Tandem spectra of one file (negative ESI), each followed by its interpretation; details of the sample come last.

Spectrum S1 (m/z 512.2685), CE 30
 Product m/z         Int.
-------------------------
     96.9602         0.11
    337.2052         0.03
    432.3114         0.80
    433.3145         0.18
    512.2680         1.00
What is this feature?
[M-H]- of C26H43NO7S: Sulfoglycolithocholic acid, CC(CCC(=O)NCC(=O)O)C1CCC2C3CCC4CC(OS(=O)(=O)O)CCC4(C)C3CCC12C. Class: Steroids and steroid derivatives. Estimated probability 0.91.
Ranked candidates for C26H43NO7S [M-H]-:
  Sulfoglycolithocholic acid, CC(CCC(=O)NCC(=O)O)C1CCC2C3CCC4CC(OS(=O)(=O)O)CCC4(C)C3CCC12C 0.91
  other 0.09
Peaks:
  m/z 512.2680 precursor
  m/z 432.3114 C26H42NO4-
  m/z 96.9602 HO4S- hydrogen sulfate

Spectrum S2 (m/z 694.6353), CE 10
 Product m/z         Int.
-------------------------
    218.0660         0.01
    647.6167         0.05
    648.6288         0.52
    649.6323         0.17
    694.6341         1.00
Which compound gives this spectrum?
Ion formula C43H84NO5-; adduct and structure open. Estimated probability 0.98.
Peaks:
  m/z 694.6341 precursor
  m/z 648.6288 C42H82NO3-

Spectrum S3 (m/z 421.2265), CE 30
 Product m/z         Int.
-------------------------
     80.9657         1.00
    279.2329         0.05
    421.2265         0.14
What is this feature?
C20H37O7S-; most likely C20H38O7S as [M-H]-. No structure assigned. Estimated probability 0.98.
Ranked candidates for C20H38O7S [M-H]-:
  Docusate, CCCCC(CC)COC(=O)CC(C(=O)OCC(CC)CCCC)S(=O)(=O)O 0.30
  1,4-dioctoxy-1,4-dioxobutane-2-sulfonic acid, CCCCCCCCOC(=O)CC(C(=O)OCCCCCCCC)S(=O)(=O)O 0.09
  other 0.61
Peaks:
  m/z 421.2265 precursor
  m/z 279.2329 C18H31O2-
  m/z 80.9657 HO3S-

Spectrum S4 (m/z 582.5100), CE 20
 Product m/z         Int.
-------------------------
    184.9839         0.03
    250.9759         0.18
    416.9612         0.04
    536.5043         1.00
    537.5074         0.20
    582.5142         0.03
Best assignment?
Ion formula C35H68NO5-; adduct and structure open. Class: Sphingolipids. Estimated probability 1.00.
Peaks:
  m/z 582.5142 precursor
  m/z 536.5043 C34H66NO3-

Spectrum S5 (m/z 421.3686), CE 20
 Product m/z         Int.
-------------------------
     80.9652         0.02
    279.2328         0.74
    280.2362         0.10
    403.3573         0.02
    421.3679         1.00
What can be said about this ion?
C27H49O3-; most likely C27H50O3 as [M-H]-. No structure assigned. Class: Fatty Acyls. Estimated probability 0.94.
Peaks:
  m/z 421.3679 precursor
  m/z 279.2328 C18H31O2-

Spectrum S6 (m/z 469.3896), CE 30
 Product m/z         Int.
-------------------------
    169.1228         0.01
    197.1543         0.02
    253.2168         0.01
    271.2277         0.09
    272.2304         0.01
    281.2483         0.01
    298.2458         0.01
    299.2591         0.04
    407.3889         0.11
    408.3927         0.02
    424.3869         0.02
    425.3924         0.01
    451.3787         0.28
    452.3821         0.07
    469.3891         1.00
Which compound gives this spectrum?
C28H53O5-; most likely C28H54O5 as [M-H]-. No structure assigned. Estimated probability 0.97.
Ranked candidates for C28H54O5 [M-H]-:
  2,3-bis(2-butyloctyl)-2-hydroxybutanedioic acid, CCCCCCC(CCCC)CC(C(=O)O)C(O)(CC(CCCC)CCCCCC)C(=O)O 0.05
  other 0.95
Peaks:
  m/z 469.3891 precursor
  m/z 451.3787 C28H51O4-
  m/z 407.3889 C27H51O2-
  m/z 299.2591 C18H35O3-
  m/z 271.2277 C16H31O3-
  m/z 197.1543 C12H21O2-
  m/z 169.1228 C10H17O2-

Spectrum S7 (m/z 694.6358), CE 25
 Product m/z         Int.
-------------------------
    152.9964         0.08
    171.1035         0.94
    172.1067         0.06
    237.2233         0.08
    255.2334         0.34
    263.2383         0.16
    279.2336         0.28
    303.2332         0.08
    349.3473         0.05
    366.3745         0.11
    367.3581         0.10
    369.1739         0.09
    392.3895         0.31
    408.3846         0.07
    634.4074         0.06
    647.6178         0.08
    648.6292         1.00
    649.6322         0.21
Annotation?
Ion formula C43H84NO5-; adduct and structure open. Estimated probability 1.00.
Peaks:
  m/z 648.6292 C42H82NO3-
  m/z 408.3846 C26H50NO2-
  m/z 392.3895 C26H50NO-
  m/z 367.3581 C24H47O2-
  m/z 366.3745 C24H48NO-
  m/z 349.3473 C24H45O-
  m/z 303.2332 C20H31O2-
  m/z 279.2336 C18H31O2-
  m/z 263.2383 C18H31O-
  m/z 255.2334 C16H31O2-

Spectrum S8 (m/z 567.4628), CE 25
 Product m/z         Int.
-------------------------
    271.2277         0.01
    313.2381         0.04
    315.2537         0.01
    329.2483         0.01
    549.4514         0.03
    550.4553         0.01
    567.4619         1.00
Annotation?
C34H63O6-; most likely C34H64O6 as [M-H]-. No structure assigned. Estimated probability 0.98.
Ranked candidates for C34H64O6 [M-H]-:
  Takinolide dimer, CCCCCCCCCCCC1(CO)CCCC(=O)OC(CO)(CCCCCCCCCCC)CCCC(=O)O1 0.06
  CCCCCCCCCCCCCCCCC(=CCC(O)(CO)CCCCCCCCCCCC(=O)O)C(=O)O 0.04
  other 0.90
Peaks:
  m/z 567.4619 precursor
  m/z 549.4514 C34H61O5-
  m/z 315.2537 C18H35O4-
  m/z 313.2381 C18H33O4-
  m/z 271.2277 C16H31O3-

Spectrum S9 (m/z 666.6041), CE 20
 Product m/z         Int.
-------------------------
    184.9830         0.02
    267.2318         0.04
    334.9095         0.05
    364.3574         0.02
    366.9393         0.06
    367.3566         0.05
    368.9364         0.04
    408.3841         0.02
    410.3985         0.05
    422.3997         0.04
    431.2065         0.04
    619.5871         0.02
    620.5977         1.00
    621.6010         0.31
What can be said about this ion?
Ion formula C41H80NO5-; adduct and structure open. Estimated probability 0.99.
Peaks:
  m/z 620.5977 C40H78NO3-
  m/z 410.3985 C26H52NO2-
  m/z 367.3566 C24H47O2-
  m/z 267.2318 C17H31O2-

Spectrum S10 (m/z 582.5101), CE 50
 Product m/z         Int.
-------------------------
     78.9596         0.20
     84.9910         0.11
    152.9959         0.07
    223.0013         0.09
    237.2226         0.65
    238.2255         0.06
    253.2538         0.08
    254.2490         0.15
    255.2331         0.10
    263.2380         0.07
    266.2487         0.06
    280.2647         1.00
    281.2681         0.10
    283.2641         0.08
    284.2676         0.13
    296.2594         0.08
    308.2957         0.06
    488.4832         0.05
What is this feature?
Ion formula C35H68NO5-; adduct and structure open. Class: Sphingolipids. Estimated probability 0.99.
Peaks:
  m/z 488.4832 C33H62NO-
  m/z 308.2957 C20H38NO-
  m/z 296.2594 C18H34NO2-
  m/z 283.2641 C18H35O2-
  m/z 280.2647 C18H34NO-
  m/z 266.2487 C17H32NO-
  m/z 263.2380 C18H31O-
  m/z 255.2331 C16H31O2-
  m/z 254.2490 C16H32NO-
  m/z 253.2538 C17H33O-
  m/z 237.2226 C16H29O-

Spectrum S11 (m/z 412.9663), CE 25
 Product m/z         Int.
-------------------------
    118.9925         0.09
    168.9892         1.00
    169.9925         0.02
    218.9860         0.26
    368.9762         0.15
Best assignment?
Neutral formula C8HF15O2 ([M-H]-); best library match Perfluorooctanoic acid, SMILES O=C(O)C(F)(F)C(F)(F)C(F)(F)C(F)(F)C(F)(F)C(F)(F)C(F)(F)F.

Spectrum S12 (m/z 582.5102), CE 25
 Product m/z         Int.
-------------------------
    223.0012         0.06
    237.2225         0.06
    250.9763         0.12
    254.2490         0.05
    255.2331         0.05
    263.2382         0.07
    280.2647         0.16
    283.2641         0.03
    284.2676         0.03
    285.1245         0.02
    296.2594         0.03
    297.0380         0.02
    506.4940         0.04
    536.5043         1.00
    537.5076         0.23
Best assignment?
Ion formula C35H68NO5-; adduct and structure open. Class: Sphingolipids. Estimated probability 1.00.
Peaks:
  m/z 536.5043 C34H66NO3-
  m/z 506.4940 C33H64NO2-
  m/z 280.2647 C18H34NO-
  m/z 263.2382 C18H31O-
  m/z 255.2331 C16H31O2-
  m/z 254.2490 C16H32NO-
  m/z 237.2225 C16H29O-

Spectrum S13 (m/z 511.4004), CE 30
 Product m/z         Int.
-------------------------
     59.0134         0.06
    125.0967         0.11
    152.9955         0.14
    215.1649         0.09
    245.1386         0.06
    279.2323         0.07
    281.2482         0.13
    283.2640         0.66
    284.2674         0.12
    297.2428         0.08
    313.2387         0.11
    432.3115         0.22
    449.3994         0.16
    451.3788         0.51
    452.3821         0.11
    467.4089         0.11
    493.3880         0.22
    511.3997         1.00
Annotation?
Ion formula C30H55O6-; adduct and structure open. Estimated probability 0.91.
Peaks:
  m/z 511.3997 precursor
  m/z 493.3880 C30H53O5-
  m/z 467.4089 C29H55O4-
  m/z 451.3788 C28H51O4-
  m/z 449.3994 C29H53O3-
  m/z 313.2387 C18H33O4-
  m/z 297.2428 C18H33O3-
  m/z 283.2640 C18H35O2-
  m/z 281.2482 C18H33O2-
  m/z 279.2323 C18H31O2-
  m/z 245.1386 C12H21O5-
  m/z 215.1649 C12H23O3-
  m/z 125.0967 C8H13O-
  m/z 59.0134 C2H3O2-

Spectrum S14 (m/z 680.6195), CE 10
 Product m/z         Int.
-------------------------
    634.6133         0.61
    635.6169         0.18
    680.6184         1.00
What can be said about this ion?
Ion formula C42H82NO5-; adduct and structure open. Estimated probability 0.98.
Peaks:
  m/z 680.6184 precursor
  m/z 634.6133 C41H80NO3-

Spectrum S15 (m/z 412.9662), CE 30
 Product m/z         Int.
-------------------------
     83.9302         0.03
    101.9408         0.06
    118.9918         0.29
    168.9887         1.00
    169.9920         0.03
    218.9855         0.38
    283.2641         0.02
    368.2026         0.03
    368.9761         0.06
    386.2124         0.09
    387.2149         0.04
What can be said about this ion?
C8HF15O2, seen as [M-H]-. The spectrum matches Perfluorooctanoic acid, O=C(O)C(F)(F)C(F)(F)C(F)(F)C(F)(F)C(F)(F)C(F)(F)C(F)(F)F (MSI level 2).

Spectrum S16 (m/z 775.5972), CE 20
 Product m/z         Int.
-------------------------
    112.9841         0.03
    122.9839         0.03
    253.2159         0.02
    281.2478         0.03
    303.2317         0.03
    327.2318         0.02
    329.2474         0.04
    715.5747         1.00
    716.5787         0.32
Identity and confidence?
[M+HCOO]- of SM 36:1;O2, C41H83N2O6P (rule-based lipid annotation). Sum composition; the individual chains are not resolved.
Peaks:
  m/z 715.5747 C40H80N2O6P-

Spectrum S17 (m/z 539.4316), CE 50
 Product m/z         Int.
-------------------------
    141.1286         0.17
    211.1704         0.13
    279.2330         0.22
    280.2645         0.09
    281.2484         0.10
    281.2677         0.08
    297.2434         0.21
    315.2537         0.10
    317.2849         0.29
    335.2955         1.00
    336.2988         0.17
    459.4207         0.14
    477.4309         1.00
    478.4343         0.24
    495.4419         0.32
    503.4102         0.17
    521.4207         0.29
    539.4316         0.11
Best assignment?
C32H59O6-; most likely C32H60O6 as [M-H]-. No structure assigned. Estimated probability 0.99.
Peaks:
  m/z 539.4316 precursor
  m/z 521.4207 C32H57O5-
  m/z 503.4102 C32H55O4-
  m/z 495.4419 C31H59O4-
  m/z 477.4309 C31H57O3-
  m/z 459.4207 C31H55O2-
  m/z 335.2955 C22H39O2-
  m/z 317.2849 C22H37O-
  m/z 315.2537 C18H35O4-
  m/z 297.2434 C18H33O3-
  m/z 281.2484 C18H33O2-
  m/z 279.2330 C18H31O2-
  m/z 211.1704 C13H23O2-
  m/z 141.1286 C9H17O-

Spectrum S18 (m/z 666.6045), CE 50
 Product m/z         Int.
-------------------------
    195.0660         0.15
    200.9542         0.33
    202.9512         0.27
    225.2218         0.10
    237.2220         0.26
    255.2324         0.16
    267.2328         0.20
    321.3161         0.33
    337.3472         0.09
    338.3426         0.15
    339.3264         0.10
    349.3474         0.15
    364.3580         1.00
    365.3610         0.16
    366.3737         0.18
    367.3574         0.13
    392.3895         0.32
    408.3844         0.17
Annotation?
Ion formula C41H80NO5-; adduct and structure open. Class: Sphingolipids. Estimated probability 0.93.
Peaks:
  m/z 408.3844 C26H50NO2-
  m/z 392.3895 C26H50NO-
  m/z 367.3574 C24H47O2-
  m/z 366.3737 C24H48NO-
  m/z 364.3580 C24H46NO-
  m/z 349.3474 C24H45O-
  m/z 339.3264 C22H43O2-
  m/z 338.3426 C22H44NO-
  m/z 337.3472 C23H45O-
  m/z 321.3161 C22H41O-
  m/z 267.2328 C17H31O2-
  m/z 255.2324 C16H31O2-
  m/z 237.2220 C16H29O-
  m/z 225.2218 C15H29O-
  m/z 195.0660 C10H11O4-

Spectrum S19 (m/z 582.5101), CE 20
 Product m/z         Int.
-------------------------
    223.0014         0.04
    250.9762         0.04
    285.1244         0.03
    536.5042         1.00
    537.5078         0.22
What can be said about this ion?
Ion formula C35H68NO5-; adduct and structure open. Class: Sphingolipids. Estimated probability 1.00.
Peaks:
  m/z 536.5042 C34H66NO3-

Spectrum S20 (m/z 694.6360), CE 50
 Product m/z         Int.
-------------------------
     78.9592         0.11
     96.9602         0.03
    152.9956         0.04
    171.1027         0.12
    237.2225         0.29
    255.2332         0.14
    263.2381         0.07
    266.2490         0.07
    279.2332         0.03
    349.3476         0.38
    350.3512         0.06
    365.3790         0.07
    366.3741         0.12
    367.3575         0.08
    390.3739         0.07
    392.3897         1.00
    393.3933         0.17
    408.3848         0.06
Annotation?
Ion formula C43H84NO5-; adduct and structure open. Class: Sphingolipids. Estimated probability 0.99.
Peaks:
  m/z 408.3848 C26H50NO2-
  m/z 392.3897 C26H50NO-
  m/z 390.3739 C26H48NO-
  m/z 367.3575 C24H47O2-
  m/z 366.3741 C24H48NO-
  m/z 365.3790 C25H49O-
  m/z 349.3476 C24H45O-
  m/z 266.2490 C17H32NO-
  m/z 263.2381 C18H31O-
  m/z 255.2332 C16H31O2-
  m/z 237.2225 C16H29O-
  m/z 171.1027 C9H15O3-

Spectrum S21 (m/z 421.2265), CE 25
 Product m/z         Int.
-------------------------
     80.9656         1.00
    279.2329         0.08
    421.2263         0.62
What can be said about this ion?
C20H37O7S-; most likely C20H38O7S as [M-H]-. No structure assigned. Estimated probability 0.98.
Ranked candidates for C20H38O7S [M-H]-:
  Docusate, CCCCC(CC)COC(=O)CC(C(=O)OCC(CC)CCCC)S(=O)(=O)O 0.32
  1,4-dioctoxy-1,4-dioxobutane-2-sulfonic acid, CCCCCCCCOC(=O)CC(C(=O)OCCCCCCCC)S(=O)(=O)O 0.08
  other 0.60
Peaks:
  m/z 421.2263 precursor
  m/z 279.2329 C18H31O2-
  m/z 80.9656 HO3S-

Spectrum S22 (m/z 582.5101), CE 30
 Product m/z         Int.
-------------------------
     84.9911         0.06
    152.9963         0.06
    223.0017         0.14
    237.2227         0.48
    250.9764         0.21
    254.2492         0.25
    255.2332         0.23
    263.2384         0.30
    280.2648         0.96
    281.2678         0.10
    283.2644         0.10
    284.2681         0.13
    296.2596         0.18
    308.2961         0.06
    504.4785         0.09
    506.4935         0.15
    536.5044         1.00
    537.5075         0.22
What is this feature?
Ion formula C35H68NO5-; adduct and structure open. Class: Sphingolipids. Estimated probability 1.00.
Peaks:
  m/z 536.5044 C34H66NO3-
  m/z 506.4935 C33H64NO2-
  m/z 504.4785 C33H62NO2-
  m/z 308.2961 C20H38NO-
  m/z 296.2596 C18H34NO2-
  m/z 283.2644 C18H35O2-
  m/z 280.2648 C18H34NO-
  m/z 263.2384 C18H31O-
  m/z 255.2332 C16H31O2-
  m/z 254.2492 C16H32NO-
  m/z 237.2227 C16H29O-

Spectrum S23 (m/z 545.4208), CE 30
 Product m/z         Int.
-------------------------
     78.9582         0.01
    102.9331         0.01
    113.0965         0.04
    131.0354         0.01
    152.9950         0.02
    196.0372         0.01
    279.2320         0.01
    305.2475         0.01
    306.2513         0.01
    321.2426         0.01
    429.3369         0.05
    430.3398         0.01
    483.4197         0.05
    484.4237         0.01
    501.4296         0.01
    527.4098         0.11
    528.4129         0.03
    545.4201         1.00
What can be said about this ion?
Ion formula C34H57O5-; adduct and structure open. Estimated probability 0.97.
Peaks:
  m/z 545.4201 precursor
  m/z 527.4098 C34H55O4-
  m/z 501.4296 C33H57O3-
  m/z 483.4197 C33H55O2-
  m/z 429.3369 C28H45O3-
  m/z 321.2426 C20H33O3-
  m/z 305.2475 C20H33O2-
  m/z 279.2320 C18H31O2-
  m/z 131.0354 C5H7O4-
  m/z 113.0965 C7H13O-

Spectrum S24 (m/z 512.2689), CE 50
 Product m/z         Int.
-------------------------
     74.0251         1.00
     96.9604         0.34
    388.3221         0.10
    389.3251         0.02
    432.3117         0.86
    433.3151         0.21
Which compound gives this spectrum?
[M-H]- of C26H43NO7S: Sulfoglycolithocholic acid, CC(CCC(=O)NCC(=O)O)C1CCC2C3CCC4CC(OS(=O)(=O)O)CCC4(C)C3CCC12C. Class: Steroids and steroid derivatives. Estimated probability 0.95.
Ranked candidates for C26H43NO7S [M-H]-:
  Sulfoglycolithocholic acid, CC(CCC(=O)NCC(=O)O)C1CCC2C3CCC4CC(OS(=O)(=O)O)CCC4(C)C3CCC12C 0.95
  other 0.05
Peaks:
  m/z 432.3117 C26H42NO4-
  m/z 388.3221 C25H42NO2-
  m/z 96.9604 HO4S- hydrogen sulfate
  m/z 74.0251 C2H4NO2- glycinate

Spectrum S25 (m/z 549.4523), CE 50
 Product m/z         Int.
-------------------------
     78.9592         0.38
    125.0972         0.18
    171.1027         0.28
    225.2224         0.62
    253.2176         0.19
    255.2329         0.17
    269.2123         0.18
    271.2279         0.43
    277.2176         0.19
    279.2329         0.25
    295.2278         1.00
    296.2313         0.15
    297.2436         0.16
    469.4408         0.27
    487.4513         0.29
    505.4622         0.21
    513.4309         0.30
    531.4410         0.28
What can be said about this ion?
Level 4: C34H62O5 | [M-H]-.
Peaks:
  m/z 531.4410 C34H59O4-
  m/z 513.4309 C34H57O3-
  m/z 505.4622 C33H61O3-
  m/z 487.4513 C33H59O2-
  m/z 469.4408 C33H57O-
  m/z 297.2436 C18H33O3-
  m/z 295.2278 C18H31O3-
  m/z 279.2329 C18H31O2-
  m/z 277.2176 C18H29O2-
  m/z 271.2279 C16H31O3-
  m/z 269.2123 C16H29O3-
  m/z 255.2329 C16H31O2-
  m/z 253.2176 C16H29O2-
  m/z 225.2224 C15H29O-
  m/z 171.1027 C9H15O3-
  m/z 125.0972 C8H13O-

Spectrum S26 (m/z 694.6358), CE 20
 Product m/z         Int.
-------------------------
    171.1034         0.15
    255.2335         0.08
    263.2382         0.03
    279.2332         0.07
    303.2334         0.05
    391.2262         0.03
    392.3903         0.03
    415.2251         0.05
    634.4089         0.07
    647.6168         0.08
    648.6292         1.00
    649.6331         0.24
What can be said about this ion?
Ion formula C43H84NO5-; adduct and structure open. Class: Sphingolipids. Estimated probability 0.98.
Peaks:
  m/z 648.6292 C42H82NO3-
  m/z 303.2334 C20H31O2-
  m/z 279.2332 C18H31O2-
  m/z 255.2335 C16H31O2-
  m/z 171.1034 C9H15O3-

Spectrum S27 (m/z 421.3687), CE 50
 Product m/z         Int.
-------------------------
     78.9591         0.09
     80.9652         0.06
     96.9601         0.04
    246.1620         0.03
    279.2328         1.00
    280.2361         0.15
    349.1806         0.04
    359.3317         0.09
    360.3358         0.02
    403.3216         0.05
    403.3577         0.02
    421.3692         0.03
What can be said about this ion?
C27H49O3-; most likely C27H50O3 as [M-H]-. No structure assigned. Class: Fatty Acyls. Estimated probability 0.92.
Peaks:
  m/z 421.3692 precursor
  m/z 359.3317 C25H43O-
  m/z 279.2328 C18H31O2-

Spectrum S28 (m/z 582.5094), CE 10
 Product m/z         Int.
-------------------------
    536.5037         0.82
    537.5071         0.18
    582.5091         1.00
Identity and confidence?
Ion formula C35H68NO5-; adduct and structure open. Class: Sphingolipids. Estimated probability 1.00.
Peaks:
  m/z 582.5091 precursor
  m/z 536.5037 C34H66NO3-

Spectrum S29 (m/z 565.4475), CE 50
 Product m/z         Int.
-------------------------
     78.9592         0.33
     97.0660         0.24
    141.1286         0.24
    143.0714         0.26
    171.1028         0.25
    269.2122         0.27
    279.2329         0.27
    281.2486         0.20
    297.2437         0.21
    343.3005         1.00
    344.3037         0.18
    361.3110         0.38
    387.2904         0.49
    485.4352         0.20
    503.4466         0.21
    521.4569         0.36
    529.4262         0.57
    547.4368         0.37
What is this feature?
C34H61O6-; most likely C34H62O6 as [M-H]-. No structure assigned. Estimated probability 0.98.
Peaks:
  m/z 547.4368 C34H59O5-
  m/z 529.4262 C34H57O4-
  m/z 521.4569 C33H61O4-
  m/z 503.4466 C33H59O3-
  m/z 485.4352 C33H57O2-
  m/z 361.3110 C24H41O2-
  m/z 343.3005 C24H39O-
  m/z 297.2437 C18H33O3-
  m/z 281.2486 C18H33O2-
  m/z 279.2329 C18H31O2-
  m/z 269.2122 C16H29O3-
  m/z 171.1028 C9H15O3-
  m/z 143.0714 C7H11O3-
  m/z 141.1286 C9H17O-
  m/z 97.0660 C6H9O-

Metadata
Organism listed for the study: Homo sapiens
Data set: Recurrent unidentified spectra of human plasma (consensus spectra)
